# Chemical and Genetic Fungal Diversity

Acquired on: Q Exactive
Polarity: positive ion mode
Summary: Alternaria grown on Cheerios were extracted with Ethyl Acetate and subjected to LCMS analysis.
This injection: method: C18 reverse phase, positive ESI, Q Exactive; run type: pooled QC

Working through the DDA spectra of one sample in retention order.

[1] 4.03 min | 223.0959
Abundant [25-100%]: 111.0437 [C6H7O2+]; 181.0853 [C10H13O3+ loss of C2H2O]; 223.0957 [precursor]
Less abundant [5-25%]: 145.0643 [C10H9O+ loss of C2H6O3]; 182.0887
Low abundance [0-5%]: 147.0800; 149.0594; 153.0905; 163.0749; 173.0592; 177.0906; 179.1061; 191.0696; 205.0853 [C12H13O3+ loss of H2O]
Assignment: The ion is C12H15O4+.

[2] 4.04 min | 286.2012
Abundant [25-100%]: 81.0697 [C6H9+]; 86.0598 [C4H8NO+]; 86.0962 [C5H12N+]; 95.0853 [C7H11+]; 113.0594 [C6H9O2+]; 125.0958 [C8H13O+]; 128.1066 [C7H14NO+]; 132.1015 [C6H14NO2+]; 137.1321 [C10H17+]; 165.1269 [C11H17O+]; 286.2005 [precursor]
Less abundant [5-25%]: 109.1009 [C8H13+]; 156.1015 [C8H14NO2+]; 201.1480 [C11H21O3+ loss of C4H7NO]
Assignment: Best ion formula, uncertain: C15H28NO4+.

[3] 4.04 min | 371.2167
Abundant [25-100%]: 90.0547 [C3H8NO2+]; 97.1009 [C7H13+]; 123.0801 [C8H11O+]; 125.0958 [C8H13O+]; 142.0858 [C7H12NO2+]; 161.0916 [C6H13N2O3+]; 165.1269 [C11H17O+]; 167.1426 [C11H19O+]; 266.1743 [C15H24NO3+]; 282.1691 [C15H24NO4+ loss of C3H7NO2]; 300.1796 [C15H26NO5+ loss of C3H5NO]; 371.2180 [precursor]
Less abundant [5-25%]: 159.0758 [C6H11N2O3+]; 186.0755 [C8H12NO4+]
Assignment: Best ion formula, uncertain: C18H31N2O6+. Another ion of the same compound would help confirm this.

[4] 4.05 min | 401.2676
Abundant [25-100%]: 81.0697 [C6H9+]; 93.0697 [C7H9+]; 95.0853 [C7H11+]; 107.0853 [C8H11+]; 109.1009 [C8H13+]; 119.0853 [C9H11+]; 121.1009 [C9H13+]; 133.1008 [C10H13+]; 135.1165 [C10H15+]; 149.1321 [C11H17+]; 159.1163 [C12H15+]; 365.2466 [C25H33O2+ loss of 2 H2O]; 383.2569 [C25H35O3+ loss of H2O]; 401.2682 [precursor]
Assignment: Level 3: related to the [M+H-H2O]+ ion of terpestacin, CC1=CCC2(C)C(=O)C(O)=C(C(C)CO)C2CC=C(C)C(O)CCC(C)=CCC1, with +O (+15.9949 Da). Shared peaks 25, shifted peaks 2. Ion formula C25H37O4+. Most simply an extra oxygen (hydroxylated or oxidized form), position undetermined. The formula is firmer than the structure.

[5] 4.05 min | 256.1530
Abundant [25-100%]: 161.0957 [C11H13O+ loss of C2H9NO3]; 175.1113 [C12H15O+ loss of CH7NO3]; 193.1219 [C12H17O2+ loss of CH5NO2]; 203.1062 [C13H15O2+ loss of 2 H2O + NH3]; 221.1167 [C13H17O3+ loss of H2O + NH3]; 229.0854; 239.1270 [C13H19O4+ loss of NH3]
Less abundant [5-25%]: 99.0423; 133.1008 [C10H13+]; 139.0387 [C7H7O3+]; 177.1270 [C12H17O+ loss of CH5NO3]; 198.1121 [C10H16NO3+ loss of C3H6O]; 211.0751; 227.1264 [C12H19O4+ loss of CH3N]
Assignment: The ion is C13H22NO4+.

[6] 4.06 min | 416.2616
Abundant [25-100%]: 97.1009 [C7H13+]; 145.1008 [C11H13+]; 159.1164 [C12H15+]; 165.0880; 187.1477 [C14H19+]; 201.1631 [C15H21+]; 205.1584 [C14H21O+]; 231.1737; 247.1665; 266.1743 [C15H24NO3+]; 327.1941 [C21H27O3+ loss of H11NO4]; 345.2048 [C21H29O4+ loss of H9NO3]; 363.2159 [C21H31O5+ loss of 2 H2O + NH3]; 371.2167
Assignment: The ion is C21H38NO7+.

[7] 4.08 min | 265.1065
Abundant [25-100%]: 203.1061 [C13H15O2+ loss of CH2O3]
Less abundant [5-25%]: 127.0386 [C6H7O3+]; 139.0386 [C7H7O3+]; 159.1164 [C12H15+]; 204.1095; 247.0958 [C14H15O4+ loss of H2O]; 247.1685
Low abundance [0-5%]: 83.0489 [C5H7O+]; 133.1009; 161.0956; 177.0905; 179.1062; 187.1476; 265.1065 [precursor]
Assignment: The ion is C14H17O5+.

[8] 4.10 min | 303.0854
Abundant [25-100%]: 285.0749 [C16H13O5+ loss of H2O]; 303.0852 [precursor]
Less abundant [5-25%]: 229.0853 [C14H13O3+ loss of C2H2O3]; 257.0801 [C15H13O4+ loss of CH2O2]; 286.0783
Low abundance [0-5%]: 86.0598; 104.0703; 213.0904 [C14H13O2+ loss of C2H2O4]; 231.0645 [C13H11O4+ loss of C3H4O2]; 239.0697; 241.0850 [C15H13O3+ loss of CH2O3]; 259.0958; 273.0757; 284.2211
Assignment: The ion is C16H15O6+.

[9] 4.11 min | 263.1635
Abundant [25-100%]: 147.1164 [C11H15+]; 151.0749 [C9H11O2+]; 263.1634 [precursor]
Less abundant [5-25%]: 81.0697 [C6H9+]; 95.0489 [C6H7O+]; 99.0438 [C5H7O2+]; 105.0696 [C8H9+]; 125.0594 [C7H9O2+]; 133.1008 [C10H13+]; 175.1112 [C12H15O+ loss of C4H8O2]; 177.0904 [C11H13O2+ loss of C5H10O]; 195.1010 [C11H15O3+ loss of C5H8]; 203.1061 [C13H15O2+ loss of C3H8O]; 245.1529 [C16H21O2+ loss of H2O]
Assignment: The ion is C16H23O3+.

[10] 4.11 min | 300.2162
Abundant [25-100%]: 95.0853 [C7H11+]; 151.1477 [C11H19+]; 247.1686 [C16H23O2+ loss of 2 H2O + NH3]; 300.2159 [precursor]
Less abundant [5-25%]: 69.0698 [C5H9+]; 73.0646 [C4H9O+]; 81.0697 [C6H9+]; 86.0598 [C4H8NO+]; 104.0703 [C4H10NO2+]; 109.1009 [C8H13+]; 111.1165 [C8H15+]; 159.1163 [C12H15+]; 169.1582 [C11H21O+]; 215.1636 [C12H23O3+ loss of C4H7NO]
Assignment: The ion is C16H30NO4+.

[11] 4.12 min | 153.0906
Abundant [25-100%]: 111.0801 [C7H11O+ loss of C2H2O]; 135.0800 [C9H11O+ loss of H2O]; 153.0905 [precursor]
Less abundant [5-25%]: 55.0180 [C3H3O+ loss of C6H10O]; 79.0540 [C6H7+ loss of C3H6O2]; 93.0696 [C7H9+ loss of C2H4O2]; 97.0281 [C5H5O2+ loss of C4H8]; 107.0852 [C8H11+ loss of CH2O2]; 110.0598; 111.0438 [C6H7O2+ loss of C3H6]; 112.0391; 115.0386; 125.0957 [C8H13O+ loss of CO]
Low abundance [0-5%]: 67.0542 [C5H7+ loss of C4H6O2]
Assignment: The ion is C9H13O2+.

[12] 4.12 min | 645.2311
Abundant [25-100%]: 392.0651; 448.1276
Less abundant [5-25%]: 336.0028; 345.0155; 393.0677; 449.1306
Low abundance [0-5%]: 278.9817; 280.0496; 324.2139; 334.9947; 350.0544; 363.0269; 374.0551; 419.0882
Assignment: Unknown.

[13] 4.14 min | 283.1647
Abundant [25-100%]: 110.0962 [C7H12N+]; 177.0879; 209.1643 [C12H21N2O+ loss of C2H2O3]; 237.1592 [C13H21N2O2+ loss of CH2O2]; 255.1696 [C13H23N2O3+ loss of CO]; 283.1646 [precursor]
Less abundant [5-25%]: 84.0806 [C5H10N+]; 86.0598 [C4H8NO+]; 100.1118 [C6H14N+]; 109.1009 [C8H13+]; 121.1009 [C9H13+]; 149.1321 [C11H17+]; 167.1426 [C11H19O+]; 256.1729
Assignment: Best ion formula, uncertain: C14H23N2O4+.

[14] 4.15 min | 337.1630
Abundant [25-100%]: 87.0439 [C4H7O2+]; 115.0387 [C5H7O3+]; 119.0853 [C9H11+]; 133.1009 [C10H13+]; 161.0957 [C11H13O+]; 177.1270 [C12H17O+]; 179.1062 [C11H15O2+]; 241.1217 [C16H17O2+ loss of C2H8O4]; 255.1374 [C17H19O2+ loss of CH6O4]; 273.1479 [C17H21O3+ loss of CH2O2 + H2O]; 283.1322 [C18H19O3+ loss of 3 H2O]; 301.1427 [C18H21O4+ loss of 2 H2O]; 319.1531 [C18H23O5+ loss of H2O]; 337.1612 [precursor]
Assignment: C18H25O6+; most likely C18H24O6 as [M+H]+. No structure assigned.
Structure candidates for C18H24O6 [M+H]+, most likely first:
- Dihydrotetrodecamycin, CC1OC(=O)C2=C1OC1C(O)C3(O)CCCCC3C(C)(C2=O)C1C, p=0.05
- CC(CCC(=O)O)C1=CCC2(C)OC3=C(CC12)C(=O)C(O)CC3O (in silico), p=0.03
- not listed, p=0.92

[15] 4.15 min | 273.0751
Abundant [25-100%]: 255.0644 [C15H11O4+ loss of H2O]; 273.0750 [precursor]
Less abundant [5-25%]: 199.0748 [C13H11O2+ loss of C2H2O3]; 227.0696 [C14H11O3+ loss of CH2O2]; 245.0802 [C14H13O4+ loss of CO]
Low abundance [0-5%]: 203.0696 [C12H11O3+ loss of C3H2O2]; 213.0540; 217.0853 [C13H13O3+ loss of C2O2]; 228.0730; 231.0645 [C13H11O4+ loss of C2H2O]; 241.0487; 246.0834; 256.0678; 258.0515
Assignment: The ion is C15H13O5+.

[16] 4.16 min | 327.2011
Abundant [25-100%]: 58.0653 [C3H8N+]; 214.1180 [C9H16N3O3+]; 238.1543 [C12H20N3O2+ loss of C3H7NO2]; 287.0882
Less abundant [5-25%]: 86.0962 [C5H12N+]; 153.0542 [C8H9O3+]; 171.1487 [C9H19N2O+]; 199.1437 [C10H19N2O2+]; 210.1595 [C11H20N3O+]; 224.1387 [C11H18N3O2+]; 242.1492 [C11H20N3O3+ loss of C4H7NO]; 270.1805 [C13H24N3O3+ loss of C2H3NO]; 327.2039 [precursor]
Low abundance [0-5%]: 187.1477
Assignment: C15H27N4O4+; most likely C15H26N4O4 as [M+H]+. No structure assigned. Class: Carboxylic acids and derivatives.

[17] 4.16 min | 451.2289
Abundant [25-100%]: 419.2029 [C21H32NaO7+ loss of CH4O]; 451.2347
Less abundant [5-25%]: 319.1867 [C17H28NaO4+]; 401.1927; 420.2061; 433.1757; 433.2286
Low abundance [0-5%]: 58.0653; 124.0392; 160.0752; 273.0751; 347.1461; 357.2021; 415.1718
Assignment: C22H36NaO8+; most likely C22H36O8 as [M+Na]+. No structure assigned.

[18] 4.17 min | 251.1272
Abundant [25-100%]: 95.0489 [C6H7O+]; 137.0594 [C8H9O2+]; 165.0541 [C9H9O3+ loss of C5H10O]; 183.0647 [C9H11O4+ loss of C5H8]; 201.0752; 251.1269 [precursor]
Less abundant [5-25%]: 67.0542 [C5H7+]; 83.0489 [C5H7O+]; 96.0522; 109.0645 [C7H9O+]; 139.0386 [C7H7O3+]; 139.0749 [C8H11O2+]; 177.0903 [C11H13O2+ loss of C3H6O2]; 233.1163 [C14H17O3+ loss of H2O]
Assignment: C14H19O4+; most likely C14H18O4 as [M+H]+. No structure assigned.

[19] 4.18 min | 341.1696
Abundant [25-100%]: 168.1015 [C9H14NO2+]; 267.1697 [C14H23N2O3+ loss of C2H2O3]; 295.1644 [C15H23N2O4+ loss of CH2O2]; 313.1750 [C15H25N2O5+ loss of CO]; 341.1697 [precursor]
Less abundant [5-25%]: 84.0806 [C5H10N+]; 184.1328 [C10H18NO2+]; 249.1592 [C14H21N2O2+ loss of C2H4O4]; 268.1729; 314.1781; 323.1591 [C16H23N2O5+ loss of H2O]
Low abundance [0-5%]: 81.0697 [C6H9+]; 120.0804 [C8H10N+]; 296.1679
Assignment: C16H25N2O6+; most likely C16H24N2O6 as [M+H]+. No structure assigned.

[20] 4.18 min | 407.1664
Abundant [25-100%]: 375.1402 [C18H24NaO7+ loss of CH4O]; 407.1620 [precursor]
Less abundant [5-25%]: 275.1247 [C14H20NaO4+]; 357.1297; 376.1436
Low abundance [0-5%]: 109.0646; 185.0417; 293.1101; 305.1346; 313.1393; 329.1352; 358.1334; 389.1543; 389.1939
Assignment: C19H28NaO8+; most likely C19H28O8 as [M+Na]+. No structure assigned.

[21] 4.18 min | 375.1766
Abundant [25-100%]: 315.1558 [C17H24NaO4+ loss of C2H4O2]; 375.1774 [precursor]
Less abundant [5-25%]: 111.0438 [C6H7O2+]; 163.0723 [C8H12NaO2+]; 293.1740 [C17H25O4+ loss of C2H3NaO2]; 316.1590; 357.1299
Low abundance [0-5%]: 85.0282; 95.0488; 105.0698; 145.1008; 177.0880 [C9H14NaO2+]; 207.0984; 275.1635
Assignment: C19H28NaO6+; most likely C19H28O6 as [M+Na]+. No structure assigned.
Structure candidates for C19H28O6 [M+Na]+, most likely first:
- CC(=O)OCC12OC3C=C(C)C(O)CC3(C)C1(C)CCC2OC(C)=O, p=0.08
- C=CC(C)C(=O)C=C(CCC(=C)COC(C)=O)C(C)(O)COC(C)=O, p=0.03
- not listed, p=0.89

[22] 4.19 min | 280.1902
Abundant [25-100%]: 124.0390 [C6H6NO2+]; 262.1794 [C16H24NO2+ loss of H2O]
Less abundant [5-25%]: 138.0546 [C7H8NO2+]; 166.0858 [C9H12NO2+]; 192.1014 [C11H14NO2+ loss of C5H12O]; 263.1836
Low abundance [0-5%]: 81.0697; 89.0595; 95.0853; 97.1010 [C7H13+]; 115.0386; 152.0702; 258.0911; 280.1901 [precursor]
Assignment: C16H26NO3+; most likely C16H25NO3 as [M+H]+. No structure assigned. Class: Pyridines and derivatives.
Structure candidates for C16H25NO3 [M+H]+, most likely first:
- deoxyakanthomycin, CC1CC(C)C(c2c(O)ccnc2O)C(C)C(C)(O)C1, p=0.48
- not listed, p=0.52

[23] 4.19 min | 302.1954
Abundant [25-100%]: 86.0598 [C4H8NO+]; 90.0547 [C3H8NO2+]; 95.0853 [C7H11+]; 97.1010 [C7H13+]; 125.0958 [C8H13O+]; 167.1426 [C11H19O+]; 284.1843 [C15H26NO4+ loss of H2O]; 285.0749
Less abundant [5-25%]: 71.0854 [C5H11+]; 87.0439 [C4H7O2+]; 104.0704 [C4H10NO2+]; 139.1114 [C9H15O+]; 195.1376 [C12H19O2+]; 231.0646
Assignment: C15H28NO5+; most likely C15H27NO5 as [M+H]+. No structure assigned. Class: Carboxylic acids and derivatives.

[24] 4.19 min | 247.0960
Abundant [25-100%]: 135.0437 [C8H7O2+]; 139.0386 [C7H7O3+]; 247.0958 [precursor]
Less abundant [5-25%]: 83.0489 [C5H7O+]; 100.1118; 146.1171; 183.0304; 203.1062 [C13H15O2+ loss of CO2]; 219.1008 [C13H15O3+ loss of CO]; 229.1248
Low abundance [0-5%]: 140.0420; 159.1164 [C12H15+ loss of C2O4]; 174.0251; 187.1477
Assignment: The ion is C14H15O4+.
Structure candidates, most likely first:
- COc1cc(-c2c(C)cccc2O)oc(=O)c1C as [M+H]+ (in silico), p=0.07
- Infectopyrone, COc1cc(C(C)=CC(C)=CC(=O)O)oc(=O)c1C as [M+H-H2O]+, p=0.06
- COc1cc(=O)oc(C=CC=CC=CC=O)c1C as [M+H]+ (in silico), p=0.03
- not listed, p=0.84

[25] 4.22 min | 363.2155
Abundant [25-100%]: 95.0489 [C6H7O+]; 109.1010 [C8H13+]; 121.1008 [C9H13+]; 123.0437 [C7H7O2+]; 141.0543 [C7H9O3+]; 145.1008 [C11H13+]; 147.1165 [C11H15+]; 163.0723; 177.0884; 187.1478 [C14H19+]; 207.0988; 327.1942 [C21H27O3+ loss of 2 H2O]; 345.2054 [C21H29O4+ loss of H2O]; 363.2165 [precursor]
Assignment: The ion is C21H31O5+.

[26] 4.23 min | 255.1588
Abundant [25-100%]: 123.0801 [C8H11O+]; 183.1012 [C10H15O3+ loss of C4H8O]
Less abundant [5-25%]: 97.0646 [C6H9O+]; 99.0438 [C5H7O2+]; 139.0751 [C8H11O2+]; 167.0700 [C9H11O3+ loss of C5H12O]; 184.1045; 199.0745; 227.0696; 237.1476 [C14H21O3+ loss of H2O]
Low abundance [0-5%]: 69.0698; 81.0696; 95.0853 [C7H11+]; 135.1166 [C10H15+]
Assignment: The ion is C14H23O4+.

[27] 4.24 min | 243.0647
Abundant [25-100%]: 187.0749 [C12H11O2+ loss of C2O2]; 243.0645 [precursor]
Less abundant [5-25%]: 184.0514 [C12H8O2+•]; 215.0697 [C13H11O3+ loss of CO]
Low abundance [0-5%]: 139.0538 [C11H7+]; 155.0486 [C11H7O+ loss of C3H4O3]; 156.0565; 159.0800 [C11H11O+ loss of C3O3]; 167.0488 [C12H7O+ loss of C2H4O3]; 169.0644 [C12H9O+ loss of C2H2O3]; 172.0513; 183.0437 [C12H7O2+ loss of C2H4O2]; 188.0781; 200.0463 [C12H8O3+•]
Assignment: The ion is C14H11O4+.

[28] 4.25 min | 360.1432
Abundant [25-100%]: 257.0438 [C14H9O5+]; 275.0544 [C14H11O6+ loss of C5H11N]; 360.1432 [precursor]
Less abundant [5-25%]: 145.1008 [C11H13+]; 173.1319 [C13H17+]; 201.1270 [C14H17O+]; 219.0646 [C12H11O4+]; 226.1068 [C11H16NO4+]; 231.0646 [C13H11O4+]; 235.0596 [C12H11O5+]; 247.0594 [C13H11O5+]; 272.0789; 341.1734; 342.1331 [C19H20NO5+ loss of H2O]
Assignment: C19H22NO6+; most likely C19H21NO6 as [M+H]+. No structure assigned.

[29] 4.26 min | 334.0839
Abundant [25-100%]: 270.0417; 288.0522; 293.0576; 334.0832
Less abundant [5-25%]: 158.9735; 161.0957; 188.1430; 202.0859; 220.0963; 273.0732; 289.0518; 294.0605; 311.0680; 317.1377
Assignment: No confident match or formula.

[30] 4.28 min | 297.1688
Abundant [25-100%]: 97.1010 [C7H13+]; 149.1321 [C11H17+]; 155.0699 [C8H11O3+]; 173.0957; 173.1320 [C13H17+]; 187.1477 [C14H19+]; 215.1425 [C15H19O+ loss of CH6O4]; 233.1530 [C15H21O2+ loss of CH2O2 + H2O]; 243.1374 [C16H19O2+ loss of 3 H2O]; 251.1634 [C15H23O3+ loss of CH2O2]; 261.1479 [C16H21O3+ loss of 2 H2O]
Less abundant [5-25%]: 95.0853 [C7H11+]; 139.0750 [C8H11O2+]; 205.1581 [C14H21O+ loss of C2H4O4]
Assignment: The ion is C16H25O5+.
